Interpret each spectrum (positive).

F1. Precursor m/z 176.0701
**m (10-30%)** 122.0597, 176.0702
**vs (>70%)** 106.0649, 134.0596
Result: The ion is C10H10NO2+. Elutes at 189 s.
Peak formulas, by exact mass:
- 176.0702 = C10H10NO2+ precursor
- 134.0596 = C8H8NO+ (loss of C2H2O)
- 122.0597 = C7H8NO+ (loss of C3H2O)
- 106.0649 = C7H8N+ (loss of C3H2O2)

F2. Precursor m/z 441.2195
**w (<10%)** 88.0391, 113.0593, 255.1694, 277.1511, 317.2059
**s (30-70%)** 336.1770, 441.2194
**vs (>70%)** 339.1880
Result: C19H34N2NaO8+; most likely C19H34N2O8 as [M+Na]+. No structure assigned. Elutes at 201 s.
Peak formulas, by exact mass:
- 441.2194 = C19H34N2NaO8+ precursor
- 339.1880 = C15H28N2NaO5+ (loss of C4H6O3)
- 336.1770 = C16H27NNaO5+ (loss of C3H7NO3)
- 317.2059 = C15H29N2O5+ (loss of C4H5NaO3)
- 255.1694 = C13H23N2O3+ (loss of C6H11NaO5)

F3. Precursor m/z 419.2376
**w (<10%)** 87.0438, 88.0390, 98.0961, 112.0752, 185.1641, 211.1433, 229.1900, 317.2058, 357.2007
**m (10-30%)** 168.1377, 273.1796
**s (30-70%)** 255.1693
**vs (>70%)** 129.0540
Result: C19H35N2O8+; most likely C19H34N2O8 as [M+H]+. No structure assigned. Elutes at 201 s.
Peak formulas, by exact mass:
- 317.2058 = C15H29N2O5+ (loss of C4H6O3)
- 273.1796 = C13H25N2O4+ (loss of C6H10O4)
- 255.1693 = C13H23N2O3+ (loss of C6H12O5)
- 168.1377 = C10H18NO+
- 129.0540 = C6H9O3+
- 88.0390 = C3H6NO2+

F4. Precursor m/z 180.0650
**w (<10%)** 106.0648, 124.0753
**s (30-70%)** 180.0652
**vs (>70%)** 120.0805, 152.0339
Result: C9H10NO3+; most likely C9H9NO3 as [M+H]+. No structure assigned. Elutes at 205 s.
Peak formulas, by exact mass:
- 180.0652 = C9H10NO3+ precursor
- 152.0339 = C7H6NO3+ (loss of C2H4)
Possible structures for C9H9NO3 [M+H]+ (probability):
- 6-amino-8-hydroxy-2,3-dihydrochromen-4-one, Nc1cc(O)c2c(c1)C(=O)CCO2 12%
- 7-ethoxy-3H-1,3-benzoxazol-2-one, CCOc1cccc2[nH]c(=O)oc12 4%
- 7-methoxy-2,3-dihydropyrano[3,2-b]pyridin-4-one, COc1cnc2c(c1)OCCC2=O 4%
- not listed 80%

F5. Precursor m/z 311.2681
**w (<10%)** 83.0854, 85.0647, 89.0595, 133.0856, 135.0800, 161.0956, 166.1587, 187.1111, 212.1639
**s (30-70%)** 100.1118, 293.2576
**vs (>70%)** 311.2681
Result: The ion is C18H35N2O2+. Elutes at 199 s.
Peak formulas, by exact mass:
- 311.2681 = C18H35N2O2+ precursor
- 293.2576 = C18H33N2O+ (loss of H2O)
- 212.1639 = C12H22NO2+ (loss of C6H13N)
- 166.1587 = C11H20N+ (loss of C7H15NO2)
- 161.0956 = C11H13O+ (loss of C7H22N2O)
- 100.1118 = C6H14N+
- 85.0647 = C5H9O+
- 83.0854 = C6H11+

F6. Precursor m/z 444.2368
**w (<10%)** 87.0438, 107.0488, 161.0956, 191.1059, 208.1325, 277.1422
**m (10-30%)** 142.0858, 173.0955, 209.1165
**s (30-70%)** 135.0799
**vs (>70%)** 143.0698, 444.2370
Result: C25H34NO6+; most likely C25H33NO6 as [M+H]+. No structure assigned. Elutes at 209 s.
Peak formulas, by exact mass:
- 444.2370 = C25H34NO6+ precursor
- 209.1165 = C12H17O3+
- 191.1059 = C12H15O2+
- 173.0955 = C12H13O+
- 161.0956 = C11H13O+
- 143.0698 = C7H11O3+
- 142.0858 = C7H12NO2+
- 135.0799 = C9H11O+
Possible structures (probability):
- C=C(C)C(=O)OCC(O)COc1ccc(C(C)(C)c2ccc(OCC(O)CN)cc2)cc1 as [M+H]+ (in silico) 9%
- C=C(C)C(=O)OCC(O)COc1ccc(C(C)(C)c2ccc(OCC3CO3)cc2)cc1 as [M+NH4]+ 4%
- not listed 87%

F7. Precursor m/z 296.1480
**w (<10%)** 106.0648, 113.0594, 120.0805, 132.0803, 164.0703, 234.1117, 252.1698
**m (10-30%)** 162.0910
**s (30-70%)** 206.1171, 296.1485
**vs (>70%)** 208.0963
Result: C15H22NO5+; most likely C15H21NO5 as [M+H]+. No structure assigned. Elutes at 205 s.
Peak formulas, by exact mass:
- 296.1485 = C15H22NO5+ precursor
- 234.1117 = C13H16NO3+ (loss of C2H6O2)
- 208.0963 = C11H14NO3+ (loss of C4H8O2)
- 206.1171 = C12H16NO2+ (loss of C3H6O3)
- 162.0910 = C10H12NO+ (loss of C5H10O4)
- 120.0805 = C8H10N+ (loss of C7H12O5)
- 113.0594 = C6H9O2+ (loss of C9H13NO3)

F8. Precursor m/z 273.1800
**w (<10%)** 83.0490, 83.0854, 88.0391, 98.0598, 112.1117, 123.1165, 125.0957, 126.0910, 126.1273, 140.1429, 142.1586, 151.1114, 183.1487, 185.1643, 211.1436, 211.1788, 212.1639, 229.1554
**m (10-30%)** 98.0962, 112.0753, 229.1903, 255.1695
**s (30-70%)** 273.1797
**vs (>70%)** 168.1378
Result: The ion is C13H25N2O4+. Elutes at 207 s.
Peak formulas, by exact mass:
- 273.1797 = C13H25N2O4+ precursor
- 255.1695 = C13H23N2O3+ (loss of H2O)
- 229.1903 = C12H25N2O2+ (loss of CO2)
- 212.1639 = C12H22NO2+ (loss of CH3NO2)
- 211.1436 = C11H19N2O2+ (loss of C2H6O2)
- 185.1643 = C10H21N2O+ (loss of C3H4O3)
- 183.1487 = C10H19N2O+ (loss of C3H6O3)
- 168.1378 = C10H18NO+ (loss of C3H7NO3)
- 151.1114 = C10H15O+ (loss of C3H10N2O3)
- 142.1586 = C9H20N+ (loss of C4H5NO4)
- 140.1429 = C9H18N+ (loss of C4H7NO4)
- 126.1273 = C8H16N+ (loss of C5H9NO4)
- 126.0910 = C7H12NO+ (loss of C6H13NO3)
- 123.1165 = C9H15+ (loss of C4H10N2O4)
- 112.1117 = C7H14N+ (loss of C6H11NO4)
- 112.0753 = C6H10NO+ (loss of C7H15NO3)
- 98.0962 = C6H12N+ (loss of C7H13NO4)
- 88.0391 = C3H6NO2+ (loss of C10H19NO2)

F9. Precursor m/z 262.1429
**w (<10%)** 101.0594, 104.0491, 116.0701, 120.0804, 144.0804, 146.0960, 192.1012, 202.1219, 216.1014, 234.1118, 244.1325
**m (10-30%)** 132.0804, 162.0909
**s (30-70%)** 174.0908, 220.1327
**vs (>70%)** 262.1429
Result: The ion is C15H20NO3+. Elutes at 210 s.
Peak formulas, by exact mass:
- 262.1429 = C15H20NO3+ precursor
- 234.1118 = C13H16NO3+ (loss of C2H4)
- 220.1327 = C13H18NO2+ (loss of C2H2O)
- 202.1219 = C13H16NO+ (loss of C2H4O2)
- 192.1012 = C11H14NO2+ (loss of C4H6O)
- 174.0908 = C11H12NO+ (loss of C4H8O2)
- 162.0909 = C10H12NO+ (loss of C5H8O2)
- 146.0960 = C10H12N+ (loss of C5H8O3)
- 132.0804 = C9H10N+ (loss of C6H10O3)
- 101.0594 = C5H9O2+ (loss of C10H11NO)

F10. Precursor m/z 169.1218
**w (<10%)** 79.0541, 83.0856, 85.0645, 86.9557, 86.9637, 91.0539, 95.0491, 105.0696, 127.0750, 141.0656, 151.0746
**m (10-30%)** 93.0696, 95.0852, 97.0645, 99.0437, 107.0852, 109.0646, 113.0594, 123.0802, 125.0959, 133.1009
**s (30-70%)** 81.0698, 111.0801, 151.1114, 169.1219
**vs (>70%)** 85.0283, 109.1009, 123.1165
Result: The ion is C10H17O2+. Elutes at 206 s.
Peak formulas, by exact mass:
- 169.1219 = C10H17O2+ precursor
- 151.1114 = C10H15O+ (loss of H2O)
- 133.1009 = C10H13+ (loss of 2 H2O)
- 125.0959 = C8H13O+ (loss of C2H4O)
- 123.1165 = C9H15+ (loss of CH2O2)
- 123.0802 = C8H11O+ (loss of C2H6O)
- 113.0594 = C6H9O2+ (loss of C4H8)
- 111.0801 = C7H11O+ (loss of C3H6O)
- 109.1009 = C8H13+ (loss of C2H4O2)
- 109.0646 = C7H9O+ (loss of C3H8O)
- 107.0852 = C8H11+ (loss of C2H6O2)
- 105.0696 = C8H9+ (loss of C2H8O2)
- 99.0437 = C5H7O2+ (loss of C5H10)
- 97.0645 = C6H9O+ (loss of C4H8O)
- 95.0852 = C7H11+ (loss of C3H6O2)
- 95.0491 = C6H7O+ (loss of C4H10O)
- 93.0696 = C7H9+ (loss of C3H8O2)
- 85.0645 = C5H9O+ (loss of C5H8O)
- 85.0283 = C4H5O2+ (loss of C6H12)
- 83.0856 = C6H11+ (loss of C4H6O2)
- 81.0698 = C6H9+ (loss of C4H8O2)
- 79.0541 = C6H7+ (loss of C4H10O2)

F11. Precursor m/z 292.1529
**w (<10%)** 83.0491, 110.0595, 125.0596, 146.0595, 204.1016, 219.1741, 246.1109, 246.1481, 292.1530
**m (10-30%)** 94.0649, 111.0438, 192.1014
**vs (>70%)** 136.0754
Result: C16H22NO4+; most likely C16H21NO4 as [M+H]+. No structure assigned. Elutes at 201 s.
Peak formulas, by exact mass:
- 292.1530 = C16H22NO4+ precursor
- 204.1016 = C12H14NO2+ (loss of C4H8O2)
- 192.1014 = C11H14NO2+ (loss of C5H8O2)
- 136.0754 = C8H10NO+ (loss of C8H12O3)
- 111.0438 = C6H7O2+ (loss of C10H15NO2)
- 94.0649 = C6H8N+ (loss of C10H14O4)
Possible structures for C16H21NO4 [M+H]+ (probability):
- CC(=O)c1ccc(NC(=O)CCCCCCC(=O)O)cc1 (in silico) 18%
- not listed 82%

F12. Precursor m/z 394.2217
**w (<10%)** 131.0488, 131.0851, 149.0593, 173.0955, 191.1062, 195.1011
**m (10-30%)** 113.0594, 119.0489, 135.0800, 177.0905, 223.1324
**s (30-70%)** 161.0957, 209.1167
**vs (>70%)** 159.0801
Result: C21H32NO6+; most likely C21H28O6 as [M+NH4]+. No structure assigned. Elutes at 204 s.
Peak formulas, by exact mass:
- 223.1324 = C13H19O3+ (loss of C8H13NO3)
- 209.1167 = C12H17O3+ (loss of C9H15NO3)
- 195.1011 = C11H15O3+ (loss of C10H17NO3)
- 191.1062 = C12H15O2+
- 177.0905 = C11H13O2+
- 161.0957 = C11H13O+
- 159.0801 = C11H11O+
- 149.0593 = C9H9O2+
- 135.0800 = C9H11O+
- 131.0488 = C9H7O+
- 119.0489 = C8H7O+
- 113.0594 = C6H9O2+

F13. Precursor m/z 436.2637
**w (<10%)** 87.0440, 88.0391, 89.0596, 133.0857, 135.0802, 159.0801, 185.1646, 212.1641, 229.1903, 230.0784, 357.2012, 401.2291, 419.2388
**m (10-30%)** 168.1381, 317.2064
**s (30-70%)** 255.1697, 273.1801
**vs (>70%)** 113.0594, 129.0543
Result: C19H38N3O8+; most likely C19H34N2O8 as [M+NH4]+. No structure assigned. Elutes at 202 s.
Peak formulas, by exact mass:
- 419.2388 = C19H35N2O8+ (loss of NH3)
- 357.2012 = C17H29N2O6+ (loss of C2H9NO2)
- 317.2064 = C15H29N2O5+ (loss of C4H9NO3)
- 273.1801 = C13H25N2O4+ (loss of C6H13NO4)
- 255.1697 = C13H23N2O3+ (loss of C6H15NO5)
- 168.1381 = C10H18NO+
- 135.0802 = C9H11O+
- 129.0543 = C6H9O3+
- 113.0594 = C6H9O2+
- 89.0596 = C4H9O2+
- 88.0391 = C3H6NO2+
- 87.0440 = C4H7O2+

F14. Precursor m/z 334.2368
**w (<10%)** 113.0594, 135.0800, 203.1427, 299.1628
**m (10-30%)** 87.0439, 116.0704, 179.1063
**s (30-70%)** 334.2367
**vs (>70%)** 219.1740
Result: C20H32NO3+; most likely C20H31NO3 as [M+H]+. No structure assigned. Elutes at 203 s.
Peak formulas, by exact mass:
- 334.2367 = C20H32NO3+ precursor
- 219.1740 = C15H23O+ (loss of C5H9NO2)
- 179.1063 = C11H15O2+ (loss of C9H17NO)
- 135.0800 = C9H11O+ (loss of C11H21NO2)
- 116.0704 = C5H10NO2+
- 113.0594 = C6H9O2+
- 87.0439 = C4H7O2+
Possible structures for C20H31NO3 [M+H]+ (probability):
- CC(C)(C)c1cc(CN2CCCC2C(=O)O)cc(C(C)(C)C)c1O (in silico) 16%
- not listed 84%

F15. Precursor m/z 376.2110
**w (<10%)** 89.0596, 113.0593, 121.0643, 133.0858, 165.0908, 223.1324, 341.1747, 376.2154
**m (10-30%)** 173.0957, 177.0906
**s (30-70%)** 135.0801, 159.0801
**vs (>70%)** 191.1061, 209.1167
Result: Tentative: Bisphenol A (2,3-dihydroxypropyl) glycidyl ether (C21H26O5, [M+NH4]+), CC(C)(c1ccc(OCC(O)CO)cc1)c1ccc(OCC2CO2)cc1, or a close isomer. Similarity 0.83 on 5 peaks. Elutes at 204 s.
Peak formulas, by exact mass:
- 376.2154 = C21H30NO5+ precursor
- 341.1747 = C21H25O4+ (loss of H2O + NH3)
- 209.1167 = C12H17O3+ (loss of C9H13NO2)
- 191.1061 = C12H15O2+ (loss of C9H15NO3)
- 173.0957 = C12H13O+
- 135.0801 = C9H11O+

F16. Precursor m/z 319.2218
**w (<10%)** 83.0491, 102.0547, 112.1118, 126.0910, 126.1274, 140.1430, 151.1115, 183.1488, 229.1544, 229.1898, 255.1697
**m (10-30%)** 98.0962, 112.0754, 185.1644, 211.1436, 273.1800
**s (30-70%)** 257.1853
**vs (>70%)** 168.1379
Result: C15H31N2O5+; most likely C15H30N2O5 as [M+H]+. No structure assigned. Likely class: Carboxylic acids and derivatives. Elutes at 200 s.
Peak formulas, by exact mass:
- 273.1800 = C13H25N2O4+ (loss of C2H6O)
- 257.1853 = C13H25N2O3+ (loss of C2H6O2)
- 255.1697 = C13H23N2O3+ (loss of C2H8O2)
- 229.1898 = C12H25N2O2+ (loss of C3H6O3)
- 229.1544 = C11H21N2O3+ (loss of C4H10O2)
- 185.1644 = C10H21N2O+ (loss of C5H10O4)
- 183.1488 = C10H19N2O+ (loss of C5H12O4)
- 168.1379 = C10H18NO+ (loss of C5H13NO4)
- 126.1274 = C8H16N+ (loss of C7H15NO5)
- 126.0910 = C7H12NO+ (loss of C8H19NO4)
- 112.0754 = C6H10NO+
- 102.0547 = C4H8NO2+
- 98.0962 = C6H12N+

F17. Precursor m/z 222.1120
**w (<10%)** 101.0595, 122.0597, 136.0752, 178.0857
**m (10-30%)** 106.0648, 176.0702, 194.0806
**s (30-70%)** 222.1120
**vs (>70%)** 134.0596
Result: The ion is C12H16NO3+. Elutes at 202 s.
Peak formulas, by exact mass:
- 222.1120 = C12H16NO3+ precursor
- 194.0806 = C10H12NO3+ (loss of C2H4)
- 178.0857 = C10H12NO2+ (loss of C2H4O)
- 176.0702 = C10H10NO2+ (loss of C2H6O)
- 134.0596 = C8H8NO+ (loss of C4H8O2)
- 122.0597 = C7H8NO+ (loss of C5H8O2)
- 106.0648 = C7H8N+ (loss of C5H8O3)
- 101.0595 = C5H9O2+ (loss of C7H7NO)

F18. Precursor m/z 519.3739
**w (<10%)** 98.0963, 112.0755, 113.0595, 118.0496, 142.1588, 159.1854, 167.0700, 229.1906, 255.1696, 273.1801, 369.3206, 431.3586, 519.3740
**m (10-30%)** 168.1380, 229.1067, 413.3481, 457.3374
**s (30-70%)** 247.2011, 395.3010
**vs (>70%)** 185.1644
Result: C25H51N4O7+; most likely C25H50N4O7 as [M+H]+. No structure assigned. Likely class: Carboxylic acids and derivatives. Elutes at 208 s.
Peak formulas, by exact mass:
- 519.3740 = C25H51N4O7+ precursor
- 457.3374 = C23H45N4O5+ (loss of C2H6O2)
- 413.3481 = C22H45N4O3+ (loss of C3H6O4)
- 395.3010 = C20H43O7+ (loss of C5H8N4)
- 273.1801 = C13H25N2O4+
- 255.1696 = C13H23N2O3+
- 247.2011 = C12H27N2O3+
- 229.1067 = C11H17O5+
- 185.1644 = C10H21N2O+
- 168.1380 = C10H18NO+
- 159.1854 = C9H23N2+
- 142.1588 = C9H20N+
- 112.0755 = C6H10NO+
Possible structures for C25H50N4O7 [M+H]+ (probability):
- O=C(NCCCCCCCCCNC(=O)OCCO)NCCCCCCCCCNC(=O)OCCO (in silico) 20%
- not listed 80%

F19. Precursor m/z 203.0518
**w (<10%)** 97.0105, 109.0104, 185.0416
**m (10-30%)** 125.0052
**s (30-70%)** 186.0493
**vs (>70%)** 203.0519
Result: Level 2: Diphenylsulfoxide | C12H10OS | [M+H]+ | O=S(c1ccccc1)c1ccccc1. Elutes at 198 s.
Peak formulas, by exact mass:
- 203.0519 = C12H11OS+ precursor
- 186.0493 = C12H10S+•
- 185.0416 = C12H9S+ (loss of H2O)
- 125.0052 = C6H5OS+ (loss of C6H6)
- 109.0104 = C6H5S+ (loss of C6H6O)
- 97.0105 = C5H5S+ (loss of C7H6O)

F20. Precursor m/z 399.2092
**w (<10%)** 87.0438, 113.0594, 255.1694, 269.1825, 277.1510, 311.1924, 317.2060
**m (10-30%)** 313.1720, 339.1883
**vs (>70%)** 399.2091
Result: C17H32N2NaO7+; most likely C17H32N2O7 as [M+Na]+. No structure assigned. Elutes at 194 s.
Peak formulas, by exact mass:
- 399.2091 = C17H32N2NaO7+ precursor
- 339.1883 = C15H28N2NaO5+ (loss of C2H4O2)
- 313.1720 = C13H26N2NaO5+ (loss of C4H6O2)
- 311.1924 = C14H28N2NaO4+ (loss of C3H4O3)
- 277.1510 = C13H22N2NaO3+ (loss of C4H10O4)
- 269.1825 = C12H26N2NaO3+ (loss of C5H6O4)
- 113.0594 = C6H9O2+

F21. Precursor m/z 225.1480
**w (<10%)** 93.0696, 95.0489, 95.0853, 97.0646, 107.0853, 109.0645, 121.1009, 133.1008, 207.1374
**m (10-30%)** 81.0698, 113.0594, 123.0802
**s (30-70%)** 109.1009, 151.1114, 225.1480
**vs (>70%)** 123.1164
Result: The ion is C13H21O3+. Elutes at 206 s.
Peak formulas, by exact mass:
- 225.1480 = C13H21O3+ precursor
- 207.1374 = C13H19O2+ (loss of H2O)
- 151.1114 = C10H15O+ (loss of C3H6O2)
- 133.1008 = C10H13+ (loss of C3H8O3)
- 123.1164 = C9H15+ (loss of C4H6O3)
- 123.0802 = C8H11O+ (loss of C5H10O2)
- 121.1009 = C9H13+ (loss of C4H8O3)
- 113.0594 = C6H9O2+ (loss of C7H12O)
- 109.1009 = C8H13+ (loss of C5H8O3)
- 109.0645 = C7H9O+ (loss of C6H12O2)
- 107.0853 = C8H11+ (loss of C5H10O3)
- 95.0853 = C7H11+ (loss of C6H10O3)
- 95.0489 = C6H7O+ (loss of C7H14O2)
- 93.0696 = C7H9+ (loss of C6H12O3)
- 81.0698 = C6H9+ (loss of C7H12O3)

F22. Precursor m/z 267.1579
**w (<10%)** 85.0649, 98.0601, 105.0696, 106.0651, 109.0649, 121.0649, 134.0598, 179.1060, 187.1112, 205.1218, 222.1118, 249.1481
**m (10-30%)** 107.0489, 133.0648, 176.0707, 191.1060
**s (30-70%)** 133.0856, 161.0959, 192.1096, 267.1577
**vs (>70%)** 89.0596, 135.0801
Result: The ion is C15H23O4+. Elutes at 194 s.
Peak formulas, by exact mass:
- 267.1577 = C15H23O4+ precursor
- 249.1481 = C15H21O3+ (loss of H2O)
- 191.1060 = C12H15O2+ (loss of C3H8O2)
- 187.1112 = C13H15O+ (loss of C2H8O3)
- 161.0959 = C11H13O+ (loss of C4H10O3)
- 135.0801 = C9H11O+ (loss of C6H12O3)
- 133.0648 = C9H9O+ (loss of C6H14O3)
- 107.0489 = C7H7O+ (loss of C8H16O3)

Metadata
Source: Homo sapiens
Instrument: Q Exactive
Study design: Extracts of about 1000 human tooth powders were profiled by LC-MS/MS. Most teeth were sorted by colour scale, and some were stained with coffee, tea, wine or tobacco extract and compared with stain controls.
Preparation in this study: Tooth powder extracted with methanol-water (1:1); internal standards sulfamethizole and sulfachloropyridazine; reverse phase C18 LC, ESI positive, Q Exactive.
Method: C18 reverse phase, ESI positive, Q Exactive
Material: tooth powder
Clinical group: no disease reported
Extract: methanol-water (1:1)
Study: phase2 1000 teeth
Repository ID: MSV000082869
